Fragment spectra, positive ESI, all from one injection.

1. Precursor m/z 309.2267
57.0342:4[C3H5O+] 58.0659:3 59.0495:100[C3H7O+] 60.0530:2 77.0025:2 81.0704:3 85.0286:7 111.0449:3 117.0909:23[C6H13O2+] 123.0425:4 123.0813:3 123.1178:5 156.0135:12 156.0782:14 175.1349:3 202.1103:3 263.9070:3 285.1267:11 286.9248:13
Call: Level 3: C15H32O6 | [M+H]+ | PPG (5) or isomer | CC(O)COC(C)COC(C)COC(C)COC(C)CO. Compound class: Organic oxygen compounds > Organooxygen compounds. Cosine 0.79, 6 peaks. RT = 2.9 min

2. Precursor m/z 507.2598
81.0704:13[C6H9+] 95.0863:12[C7H11+] 107.0862:11[C8H11+] 121.1018:11[C9H13+] 131.0865:11[C10H11+] 133.1009:57[C10H13+] 135.1183:37 145.1022:15[C11H13+] 147.1180:21 157.1027:11 159.1183:11 185.1352:11 227.1805:10[C17H23+] 253.1982:14 267.2131:12 271.2068:9[C19H27O+] 277.1992:35[C14H29O5+] 283.2088:25 295.2051:100[C21H27O+] 296.2094:40 301.2183:22 313.2149:83[C21H29O2+] 314.2228:31[C21H30O2+•] 331.2277:49[C21H31O3+] 332.2325:11 459.2412:19 471.2437:9 489.2582:10
Call: The ion is C27H39O9+. Likely class: Steroids and steroid derivatives. Confidence 0.92. RT = 3.0 min.
Ranked candidates: Cortolone-3-glucuronide, CC12CC(OC3OC(C(=O)O)C(O)C(O)C3O)CCC1CCC1C2C(=O)CC2(C)C1CCC2(O)C(O)CO as [M+H-2H2O]+, p=0.18; CC12CCC(OC3OC(C(=O)O)C(O)C(O)C3O)CC1CCC1C2C(O)CC2(C)C1CCC2(O)C(=O)CO as [M+H-2H2O]+, p=0.11; CC12CC(=O)C3C(CCC4CC(OC5OC(C(=O)O)C(O)C(O)C5O)CCC43C)C1CCC2C(=O)CO as [M+H-H2O]+, p=0.06; CC12CC(=O)C3C(CCC4CC(O)CCC43C)C1CCC2C(=O)COC1OC(C(=O)O)C(O)C(O)C1O as [M+H-H2O]+, p=0.04; other, p=0.61

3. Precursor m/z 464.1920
84.0815:4 86.0971:4[C5H12N+] 112.0768:3 137.0598:14[C8H9O2+] 141.0193:1 175.0770:3 203.0703:81[C12H11O3+] 204.0736:13 288.1277:5[C9H22NO9+] 288.1584:100[C17H22NO3+] 289.1615:24 464.1932:11[precursor]
Call: Ion C23H30NO9+, likely [M+H]+ of C23H29NO9; structure open. Likely class: Organooxygen compounds. Confidence 0.97. RT = 3.1 min.
Ranked candidates for C23H29NO9 [M+H]+: COc1cc(C=CC=CC(=O)N2CCCCC2)ccc1OC1OC(C(=O)O)C(O)C(O)C1O (in silico), p=0.21; COc1ccc(C=CC=CC(=O)N2CCCCC2)cc1OC1OC(C(=O)O)C(O)C(O)C1O (in silico), p=0.03; other, p=0.76

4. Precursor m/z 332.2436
56.0606:4 58.0658:5[C3H8N+] 60.0815:5[C3H10N+] 70.9611:4 71.0861:6[C5H11+] 81.0703:9[C6H9+] 85.0284:100[C4H5O2+] 118.0862:35[C5H12NO2+] 123.1183:19 124.1126:32[C8H14N+] 136.0777:6 139.0771:5 143.0953:8 145.0509:9 202.1104:9 205.0993:4 212.8463:5 255.1145:6 255.1618:5 315.1374:15 332.2480:49
Call: Lipid: CAR 10:0;O (C17H33NO5, [M+H]+). RT = 3.2 min

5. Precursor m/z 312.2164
60.0811:14[C3H10N+] 67.0550:7[C5H7+] 71.0861:1 81.0705:5[C6H9+] 84.0815:1 84.9601:1 85.0284:100[C4H5O2+] 86.0323:4 95.0860:2 109.1015:9[C8H13+] 123.0435:1 123.1180:6 133.1026:7 144.1033:2 151.1138:5 152.1168:1 157.0818:2 181.0846:2 192.9138:1 197.0800:1 248.9031:2 253.1452:3 268.0956:15 286.1114:8 294.8167:1 296.7418:1 312.2162:41[precursor]
Call: Fragments are those of a acylcarnitine. Mass fits CAR 10:2, C17H29NO4, as [M+H]+. RT = 3.2 min

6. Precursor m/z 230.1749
67.0549:4 69.0706:8[C5H9+] 81.0708:9[C6H9+] 83.0863:12[C6H11+] 86.0608:4 87.0439:21[C4H7O2+] 93.0707:10[C7H9+] 95.0860:6[C7H11+] 97.0654:6[C6H9O+] 107.0864:8[C8H11+] 109.1023:11 111.0802:13[C7H11O+] 119.0867:7 121.1011:26[C9H13+] 135.1184:11 137.0962:36[C9H13O+] 149.1324:35[C11H17+] 159.1188:7 166.1589:14[C11H20N+] 167.1449:9 172.0969:13[C8H14NO3+] 177.1270:38[C12H17O+] 184.1713:7 195.1380:100[C12H19O2+] 196.1416:19 212.1644:72[C12H22NO2+] 213.1506:12 213.1707:13
Call: The ion is C12H24NO3+. Confidence 1.00. RT = 3.3 min

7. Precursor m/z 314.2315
60.0816:9[C3H10N+] 69.0706:10[C5H9+] 81.0705:9[C6H9+] 85.0284:100[C4H5O2+] 86.0318:3 95.0858:6[C7H11+] 102.0286:2 109.1017:3 123.1177:5[C9H15+] 144.1037:3 153.1295:10 202.1103:3 227.1196:7 232.9302:6 240.0907:3 250.9420:5 255.1132:21 255.1630:12 268.0959:25 269.1034:5 269.1276:17 273.1267:8 286.1112:15 287.1410:5 297.1264:16 298.1293:4 310.8790:3 314.2315:57[precursor]
Call: The ion is C17H32NO4+. Likely class: Fatty Acyls. Confidence 0.99. RT = 3.3 min

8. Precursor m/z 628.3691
76.0395:24[C2H6NO2+] 121.1021:3 147.1181:4 158.0830:15 159.1188:13 199.1503:5 209.1327:25[C16H17+] 213.1663:13 215.9095:3 223.1514:3 225.1651:4 227.1460:15 227.1819:6 228.1489:3 237.1676:3 241.1614:3 243.1769:3 319.2410:19[C24H31+] 320.2465:7 333.2862:3 337.2515:53[C24H33O+] 338.2616:16[C24H34O+•] 412.2839:100[C23H40O6+•] 413.2873:39 414.2959:4 430.2943:32[C26H40NO4+] 431.3049:10[C26H41NO4+•] 448.3111:4
Call: Ion C32H54NO11+, likely [M+H]+ of C32H53NO11; structure open. Likely class: Steroids and steroid derivatives. Confidence 0.97. RT = 3.5 min.
Ranked candidates for C32H53NO11 [M+H]+: CC(CCC(=O)NCC(=O)O)C1CCC2C3C(O)CC4CC(OC5OC(CO)C(O)C(O)C5O)CCC4(C)C3CC(O)C12C (in silico), p=0.18; other, p=0.82

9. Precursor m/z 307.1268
68.0502:4[C4H6N+] 123.1185:3 137.0593:2 154.8938:3 162.0552:3 220.9095:15 229.0967:82[C13H13N2O2+] 230.1035:10[C10H16NO5+] 238.9200:3 243.9231:3 256.8794:2 275.1019:100[C14H15N2O4+] 276.1097:15[C14H16N2O4+•] 286.0249:3 289.1207:4 307.1309:9[precursor]
Call: Ion C15H19N2O5+, likely [M+H]+ of C15H18N2O5; structure open. Confidence 0.91. RT = 3.5 min

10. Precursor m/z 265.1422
81.0706:1 95.0860:1[C7H11+] 123.0818:2 127.0755:3 151.0753:100[C9H11O2+] 152.0786:13 203.1065:3[C13H15O2+] 207.1389:2 220.9057:6 229.1219:4[C15H17O2+] 247.1321:10[C15H19O3+] 248.1378:1 265.1417:4[precursor]
Call: Gamma-CEHC, C15H20O4, [M+H]+, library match (level 2). SMILES Cc1c(O)cc2c(c1C)OC(C)(CCC(=O)O)CC2. (Benzopyrans). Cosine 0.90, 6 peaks. RT = 3.6 min

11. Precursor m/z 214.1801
55.0548:6[C4H7+] 67.0550:17[C5H7+] 69.0705:18[C5H9+] 74.0971:18 81.0699:36[C6H9+] 83.0862:15[C6H11+] 85.0651:11[C5H9O+] 86.0607:6 88.0764:15 95.0854:100[C7H11+] 97.0649:9[C6H9O+] 109.1024:22 119.0865:14[C9H11+] 121.1022:8 123.0810:13 126.0919:8 132.9039:6 133.1020:5[C10H13+] 149.9420:14 149.9632:5 151.0753:31 151.9425:16 161.1325:28[C12H17+] 170.0609:8 174.9778:6 179.1456:22 189.0451:8 198.1122:32
Call: The ion is C12H24NO2+. Confidence 0.99. RT = 3.6 min

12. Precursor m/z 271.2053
81.0699:28[C6H9+] 83.0864:16[C6H11+] 93.0697:18[C7H9+] 95.0855:30[C7H11+] 97.0647:50[C6H9O+] 105.0705:9[C8H9+] 107.0863:16[C8H11+] 109.1012:23[C8H13+] 119.0857:23[C9H11+] 121.1011:22[C9H13+] 133.1028:16 135.1185:15 143.0867:8 145.1030:14 147.1167:31[C11H15+] 149.1341:17 157.1028:11 159.1166:24[C12H15+] 161.1323:21[C12H17+] 171.1167:26[C13H15+] 175.1479:21[C13H19+] 189.1304:15 197.1354:16 213.1639:18[C16H21+] 227.1818:10 253.1949:67[C19H25+] 254.1980:21 271.2046:100[precursor]
Call: The ion is C19H27O+. Likely class: Steroids and steroid derivatives. Confidence 1.00. RT = 3.7 min

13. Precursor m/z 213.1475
55.0547:39[C4H7+] 57.0704:37[C4H9+] 67.0543:32[C5H7+] 69.0701:96[C5H9+] 71.0497:10[C4H7O+] 71.0861:9[C5H11+] 74.0970:8 81.0699:73[C6H9+] 83.0496:9[C5H7O+] 83.0855:91[C6H11+] 88.0756:70 93.0698:60[C7H9+] 95.0855:39[C7H11+] 97.0647:49[C6H9O+] 97.1022:19 107.0857:48[C8H11+] 109.1010:36[C8H13+] 111.0816:22 121.1012:41[C9H13+] 135.1181:19 137.0970:9 149.1324:100[C11H17+] 149.9410:15 149.9620:9 151.1496:17 159.1185:11 167.1451:21 213.1448:28
Call: Putatively Dodecanedioic acid (C12H22O4, [M+H-H2O]+): OC(=O)CCCCCCCCCCC(=O)O Lipid shorthand: FA 12:1;O2. Chain isomers are possible. Class: Lipids and lipid-like molecules / Fatty Acyls. RT = 3.8 min

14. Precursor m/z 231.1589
55.0549:9[C4H7+] 57.0707:11[C4H9+] 67.0551:13[C5H7+] 69.0701:28[C5H9+] 71.0862:5[C5H11+] 81.0699:38[C6H9+] 83.0496:5[C5H7O+] 83.0856:36[C6H11+] 85.0654:5[C5H9O+] 87.0440:56[C4H7O2+] 93.0698:23[C7H9+] 95.0863:15[C7H11+] 97.0657:23[C6H9O+] 107.0855:21[C8H11+] 109.1022:15[C8H13+] 111.0805:19[C7H11O+] 121.1026:18 135.1180:11 149.1325:100[C11H17+] 150.1356:20 159.1187:16 167.1429:42[C11H19O+] 172.0968:26 177.1296:10 195.1414:12 213.1516:5 214.1472:11 231.1588:68[precursor]
Call: Ion C12H23O4+, likely [M+H]+ of C12H22O4; structure open. Confidence 0.95. RT = 3.8 min.
Ranked candidates for C12H22O4 [M+H]+: Dodecanedioic acid, O=C(O)CCCCCCCCCCC(=O)O, p=0.38; other, p=0.62

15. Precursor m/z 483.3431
76.0395:18[C2H6NO2+] 81.0700:6[C6H9+] 121.1013:6[C9H13+] 141.0183:15[C6H5O4+] 145.1012:8[C11H13+] 158.0811:12[C7H12NO3+] 159.1167:7[C12H15+] 199.1481:9[C15H19+] 209.1325:15[C16H17+] 213.1638:11[C16H21+] 215.1795:8[C16H23+] 227.1428:13[C16H19O+] 227.1826:9 255.2102:65[C19H27+] 256.2135:11 273.2206:42[C19H29O+] 274.2236:8 291.2312:13[C19H31O2+] 319.2413:24[C24H31+] 320.2441:7 337.2518:48[C24H33O+] 338.2548:15 412.2845:100[C26H38NO3+] 413.2878:35 430.2947:37[C26H40NO4+] 431.2973:12 448.3043:11[C26H42NO5+] 466.3159:6[C26H44NO6+]
Call: Best ion formula, uncertain: C26H47N2O6+. Confidence 0.58. RT = 3.9 min

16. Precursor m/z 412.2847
76.0394:100[C2H6NO2+] 81.0699:23[C6H9+] 95.0853:20[C7H11+] 107.0854:30[C8H11+] 119.0869:19 121.1012:23[C9H13+] 133.1011:28[C10H13+] 135.1169:23[C10H15+] 145.1012:19[C11H13+] 147.1168:26[C11H15+] 149.1323:18[C11H17+] 158.0811:52[C7H12NO3+] 159.1166:27[C12H15+] 161.1322:27[C12H17+] 175.1484:22[C13H19+] 199.1511:19 201.1637:42[C15H21+] 209.1323:24[C16H17+] 211.1479:18[C16H19+] 213.1639:22[C16H21+] 215.1793:34[C16H23+] 227.1434:19[C16H19O+] 227.1789:21[C17H23+] 319.2410:38[C24H31+] 321.2571:32[C24H33+] 337.2514:50[C24H33O+] 339.2673:39[C24H35O+] 412.2838:59[precursor]
Call: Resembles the [M+H-2H2O]+ spectrum of Glycoursodeoxycholic acid (CC(CCC(=O)NCC(=O)O)C1CCC2C3C(O)CC4CC(O)CCC4(C)C3CCC12C, m/z 414.3003); the precursor differs by -H2. That gives C26H38NO3+. The formula is firmer than the structure. May be an in-source fragment of scan 15. RT = 3.9 min

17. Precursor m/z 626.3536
76.0394:23 81.0706:5 95.0864:4[C7H11+] 107.0861:3[C8H11+] 121.1026:5 133.1030:5 135.1170:7[C10H15+] 147.1165:7[C11H15+] 149.1345:4 158.0812:10 161.1343:6 175.1503:3 201.1667:8 203.1459:4 203.1820:3 211.1478:7[C16H19+] 215.1794:12[C16H23+] 229.1622:5 229.1989:4 278.1786:4 321.2571:16[C24H33+] 322.2651:4 339.2681:24[C24H35O+] 340.2721:7 414.2998:100[C26H40NO3+] 415.3036:35 432.3105:15 433.3224:6
Call: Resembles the [M+H]+ spectrum of a known compound (CC(CCC(=O)O)C1CCC2C3CCC4CC(OC5OC(C(=O)O)C(O)C(O)C5O)CCC4(C)C3CC(O)C12C, m/z 569.3320); the precursor differs by +C2H3NO. That gives C32H51NO11 ([M+H]+). The formula is firmer than the structure. RT = 3.9 min

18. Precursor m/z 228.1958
55.0546:17[C4H7+] 67.0545:27[C5H7+] 69.0701:23[C5H9+] 81.0699:38[C6H9+] 83.0855:42[C6H11+] 93.0698:13[C7H9+] 95.0854:100[C7H11+] 96.0887:9 97.0647:10[C6H9O+] 97.1011:29[C7H13+] 107.0855:9[C8H11+] 109.1012:64[C8H13+] 111.0804:10[C7H11O+] 119.0856:15[C9H11+] 128.9507:16 133.1012:20[C10H13+] 137.0963:9 146.9616:13 147.1169:11[C11H15+] 151.1479:9[C11H19+] 163.9400:43 175.1481:60[C13H19+] 176.1518:10 181.9508:30 186.9589:15 193.1587:25[C13H21O+] 211.1689:9[C13H23O2+] 228.1964:11[precursor]
Call: The ion is C13H26NO2+. Likely class: Fatty Acyls. Confidence 1.00. RT = 4.0 min

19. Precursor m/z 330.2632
57.0707:4 60.0811:10[C3H10N+] 71.0863:4 81.0703:1 85.0284:100[C4H5O2+] 85.1012:6[C6H13+] 86.0325:5 95.0861:2 115.0400:3 144.1030:1 169.1600:1 187.1708:1 265.8997:1 271.1892:12[C15H27O4+] 272.1959:2 285.8569:3 308.8732:3 330.2631:42[precursor]
Call: Fragments are those of a acylcarnitine. Mass fits CAR 11:0, C18H35NO4, as [M+H]+. The spectrum gives chain length, not branching or attachment site. RT = 4.0 min

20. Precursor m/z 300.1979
67.0550:17[C5H7+] 69.0706:15[C5H9+] 79.0543:28[C6H7+] 81.0700:42[C6H9+] 83.0863:19[C6H11+] 93.0698:53[C7H9+] 95.0854:25[C7H11+] 97.1019:7[C7H13+] 107.0854:25[C8H11+] 109.1024:21 119.0868:16 121.0658:13[C8H9O+] 121.1012:31[C9H13+] 123.1183:20 125.0605:12[C7H9O2+] 135.0819:7 135.1184:8 139.0767:11 159.1176:9[C12H15+] 161.1327:23[C12H17+] 163.1480:100[C12H19+] 164.1080:9[C10H14NO+] 164.1535:13 187.1505:13[C11H23S+] 205.1606:8[C11H25OS+] 237.9107:11 283.1715:43[C16H27O2S+] 283.2437:9
Call: The ion is C16H30NO2S+. Confidence 0.93. RT = 4.0 min

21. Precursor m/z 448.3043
76.0401:8[C2H6NO2+] 81.0706:9[C6H9+] 95.0864:7[C7H11+] 107.0866:8 133.0664:14 145.1011:47[C11H13+] 147.1188:11 149.1324:23[C11H17+] 159.1189:7 161.1341:7 199.1482:15[C15H19+] 201.1665:9 213.1638:13[C16H21+] 215.1825:13 245.1570:7 289.2195:9 309.2565:100[C23H33+] 310.2607:32 319.2417:10[C24H31+] 337.2512:28[C24H33O+] 338.2606:8 355.2627:57[C24H35O2+] 356.2657:17 373.2736:16[C24H37O3+] 412.2913:9 430.2953:21[C26H40NO4+] 431.3134:9 448.3051:36[precursor]
Call: Ion C26H42NO5+, likely [M+H]+ of C26H41NO5; structure open. Likely class: Steroids and steroid derivatives. Confidence 0.94. RT = 4.1 min.
Ranked candidates for C26H41NO5 [M+H]+: CC(CCC(=O)NCC(=O)O)C1CCC2C3CCC4CC(O)CCC4(C)C3CC(=O)C12C (in silico), p=0.12; other, p=0.88

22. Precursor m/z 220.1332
72.0644:1 81.0704:3 90.9764:13 93.0708:2 95.0864:6[C7H11+] 105.0706:2 107.0862:2 109.0648:11[C7H9O+] 109.1022:1 111.0815:1 113.0972:5 119.0863:2 121.1025:5 123.0811:1 143.0866:2 161.1348:7 174.1276:100[C12H16N+] 174.9865:2 175.1334:15 175.1503:8 179.1082:1 185.1352:5 203.1284:2 203.1463:7 220.1329:62[precursor]
Call: Ion C13H18NO2+, likely [M+H]+ of C13H17NO2; structure open. Confidence 0.99. RT = 4.2 min.
Ranked candidates for C13H17NO2 [M+H]+: Pethidinic acid, CN1CCC(C(=O)O)(c2ccccc2)CC1, p=0.14; other, p=0.86

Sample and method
Species: Homo sapiens
Instrument: Q Exactive
Preparation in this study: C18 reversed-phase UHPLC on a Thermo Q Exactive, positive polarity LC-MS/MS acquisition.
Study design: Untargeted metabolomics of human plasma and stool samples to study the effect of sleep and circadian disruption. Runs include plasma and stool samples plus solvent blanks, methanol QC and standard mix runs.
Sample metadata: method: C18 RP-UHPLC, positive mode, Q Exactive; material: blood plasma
Data set: ONR HumanStudy
Repository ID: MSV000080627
